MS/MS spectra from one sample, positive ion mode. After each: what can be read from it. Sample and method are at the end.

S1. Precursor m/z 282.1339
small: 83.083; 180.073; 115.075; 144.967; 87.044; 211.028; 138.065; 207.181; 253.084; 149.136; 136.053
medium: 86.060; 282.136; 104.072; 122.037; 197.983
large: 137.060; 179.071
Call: C14H20NO5+; most likely C14H19NO5 as [M+H]+. No structure assigned. Estimated probability 0.92. RT 2.2 min.
Ranked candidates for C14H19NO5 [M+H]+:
  COc1cc(CCC(=O)NCCCC(=O)O)ccc1O 0.48
  none of these 0.52
Peaks:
  282.136: precursor
  179.071: C10H11O3+
  137.060: C8H9O2+
  115.075: C6H11O2+
  104.072: C4H10NO2+
  87.044: C4H7O2+
  86.060: C4H8NO+

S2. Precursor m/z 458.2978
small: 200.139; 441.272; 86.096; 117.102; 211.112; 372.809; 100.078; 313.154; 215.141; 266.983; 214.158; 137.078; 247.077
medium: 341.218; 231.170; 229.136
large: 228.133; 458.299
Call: C21H40N5O6+; most likely C21H39N5O6 as [M+H]+. No structure assigned. Estimated probability 0.93. RT 2.5 min.
Peaks:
  458.299: precursor
  441.272: C21H37N4O6+
  341.218: C16H29N4O4+
  313.154: C13H21N4O5+
  231.170: C11H23N2O3+
  228.133: C10H18N3O3+
  211.112: C15H15O+
  200.139: C9H18N3O2+
  117.102: C5H13N2O+
  86.096: C5H12N+

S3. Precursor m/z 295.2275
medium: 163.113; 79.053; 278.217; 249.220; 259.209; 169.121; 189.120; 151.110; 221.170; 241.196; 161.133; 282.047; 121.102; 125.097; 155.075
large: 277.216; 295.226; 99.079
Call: Ion formula C18H31O3+; adduct and structure open. Estimated probability 0.96. RT 4.0 min.
Ranked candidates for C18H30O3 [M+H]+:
  8-(5-hexylfuran-2-yl)octanoic acid, CCCCCCc1ccc(CCCCCCCC(=O)O)o1 0.11
  5-pentyl-2-furannonanoic acid, CCCCCc1ccc(CCCCCCCCC(=O)O)o1 0.06
  8-[(1R,5R)-4-oxo-5-pentylcyclopent-2-en-1-yl]octanoic acid, CCCCCC1C(=O)C=CC1CCCCCCCC(=O)O 0.04
  none of these 0.79
Peaks:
  295.226: precursor
  277.216: C18H29O2+
  249.220: C17H29O+
  241.196: C18H25+
  169.121: C10H17O2+
  163.113: C11H15O+
  161.133: C12H17+
  151.110: C10H15O+
  125.097: C8H13O+
  121.102: C9H13+
  99.079: C6H11O+
  79.053: C6H7+

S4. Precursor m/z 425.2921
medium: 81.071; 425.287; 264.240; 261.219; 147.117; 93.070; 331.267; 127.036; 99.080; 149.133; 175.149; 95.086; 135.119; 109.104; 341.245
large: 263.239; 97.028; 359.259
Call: Ion formula C24H41O6+; adduct and structure open. Estimated probability 0.99. RT 5.7 min.
Peaks:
  425.287: precursor
  359.259: C23H35O3+
  341.245: C23H33O2+
  263.239: C18H31O+
  261.219: C18H29O+
  175.149: C13H19+
  149.133: C11H17+
  147.117: C11H15+
  99.080: C6H11O+
  97.028: C5H5O2+
  95.086: C7H11+
  93.070: C7H9+
  81.071: C6H9+

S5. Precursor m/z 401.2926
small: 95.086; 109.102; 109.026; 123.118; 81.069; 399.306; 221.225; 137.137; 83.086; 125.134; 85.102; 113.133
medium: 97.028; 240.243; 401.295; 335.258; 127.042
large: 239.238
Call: Ion formula C22H41O6+; adduct and structure open. Estimated probability 0.94. RT 5.9 min.
Peaks:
  401.295: precursor
  335.258: C21H35O3+
  239.238: C16H31O+
  123.118: C9H15+
  109.102: C8H13+
  97.028: C5H5O2+
  95.086: C7H11+
  81.069: C6H9+

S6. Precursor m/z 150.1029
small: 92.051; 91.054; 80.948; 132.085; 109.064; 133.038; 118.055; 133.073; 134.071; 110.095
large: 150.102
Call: C8H12N3+; most likely C8H11N3 as [M+H]+. No structure assigned. Estimated probability 0.96. RT 9.0 min.
Ranked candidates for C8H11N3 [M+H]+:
  2-benzylguanidine, NC(N)=NCc1ccccc1 0.28
  none of these 0.72
Peaks:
  150.102: precursor
  134.071: C7H8N3+
  110.095: C7H12N+
  92.051: C6H6N+
  91.054: C7H7+

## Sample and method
Species: Homo sapiens
Mass spectrometer: impact
Study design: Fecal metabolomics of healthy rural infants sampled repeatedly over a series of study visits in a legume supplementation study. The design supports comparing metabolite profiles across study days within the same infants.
Material: feces
Time: day 24
Method: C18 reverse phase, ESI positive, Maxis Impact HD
Extract: ethanol-water (9:1)
Clinical group: healthy
Data set: Malawi Legume Study
Repository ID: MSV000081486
